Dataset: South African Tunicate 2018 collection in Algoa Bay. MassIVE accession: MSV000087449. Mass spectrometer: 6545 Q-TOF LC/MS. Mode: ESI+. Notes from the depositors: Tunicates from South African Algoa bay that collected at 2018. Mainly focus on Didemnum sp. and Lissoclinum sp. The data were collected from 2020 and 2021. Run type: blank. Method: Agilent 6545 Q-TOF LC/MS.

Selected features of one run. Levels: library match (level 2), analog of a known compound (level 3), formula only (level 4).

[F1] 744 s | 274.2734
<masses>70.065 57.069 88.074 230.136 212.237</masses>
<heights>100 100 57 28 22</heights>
<ion>"C4H8N+" "C4H9+" "" "" "C14H30N+ (loss of C2H6O2)"</ion>
-> Likely formula C16H35NO2 ([M+H]+, ion C16H36NO2+). (p = 0.92).
Structure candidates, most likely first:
- 32% Lauryldiethanolamine, CCCCCCCCCCCCN(CCO)CCO as [M+H]+
- 7% Palmitic acid, CCCCCCCCCCCCCCCC(=O)O as [M+NH4]+
- 61% other

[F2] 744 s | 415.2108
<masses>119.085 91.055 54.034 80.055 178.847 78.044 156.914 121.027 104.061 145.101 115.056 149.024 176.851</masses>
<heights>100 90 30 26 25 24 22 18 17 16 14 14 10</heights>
<ion>"C9H11+" "C7H7+" "" "" "" "" "" "" "" "C11H13+" "" "C8H5O3+" ""</ion>
-> Ion formula C24H31O6+; adduct and structure open. (p = 0.91).
Structure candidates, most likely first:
- 13% Schizandrin, COc1cc2c(c(OC)c1OC)-c1c(cc(OC)c(OC)c1OC)CC(C)(O)C(C)C2 as [M+H-H2O]+
- 8% CCc1ccc(C2OC3COC(c4ccc(CC)cc4)OC3C(C(O)CO)O2)cc1 as [M+H]+
- 79% other

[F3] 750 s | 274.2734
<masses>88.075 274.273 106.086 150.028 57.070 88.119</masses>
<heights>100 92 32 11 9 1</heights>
<ion>"C4H10NO+" "precursor" "C4H12NO2+" "" "C4H9+" ""</ion>
-> Likely formula C16H35NO2 ([M+H]+, ion C16H36NO2+). (p = 0.95).
Structure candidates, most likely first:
- 32% Lauryldiethanolamine, CCCCCCCCCCCCN(CCO)CCO as [M+H]+
- 29% Palmitic acid, CCCCCCCCCCCCCCCC(=O)O as [M+NH4]+
- 4% Methyl pentadecanoate, CCCCCCCCCCCCCCC(=O)OC as [M+NH4]+
- 35% other

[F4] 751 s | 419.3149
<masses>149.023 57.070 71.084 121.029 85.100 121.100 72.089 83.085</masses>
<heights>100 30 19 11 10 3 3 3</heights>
<ion>"C8H5O3+" "C4H9+" "C5H11+" "C7H5O2+" "C6H13+" "" "" ""</ion>
-> C26H42O4, seen as [M+H]+. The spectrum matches Diisononyl phthalate, CC(C)CCCCCCOC(=O)c1ccccc1C(=O)OCCCCCCC(C)C (MSI level 2). Regioisomers cannot be ruled out by MS2. Class: Benzenoids > Benzene and substituted derivatives.

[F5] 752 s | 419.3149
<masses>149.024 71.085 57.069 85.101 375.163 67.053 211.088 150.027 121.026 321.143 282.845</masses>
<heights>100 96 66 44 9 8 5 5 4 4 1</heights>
<ion>"C8H5O3+" "C5H11+" "C4H9+" "C6H13+" "" "" "" "" "" "" ""</ion>
-> C26H42O4, seen as [M+H]+. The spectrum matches Diisononyl phthalate, CC(C)CCCCCCOC(=O)c1ccccc1C(=O)OCCCCCCC(C)C (MSI level 2). A positional isomer or stereoisomer could give the same spectrum. (Benzene and substituted derivatives)
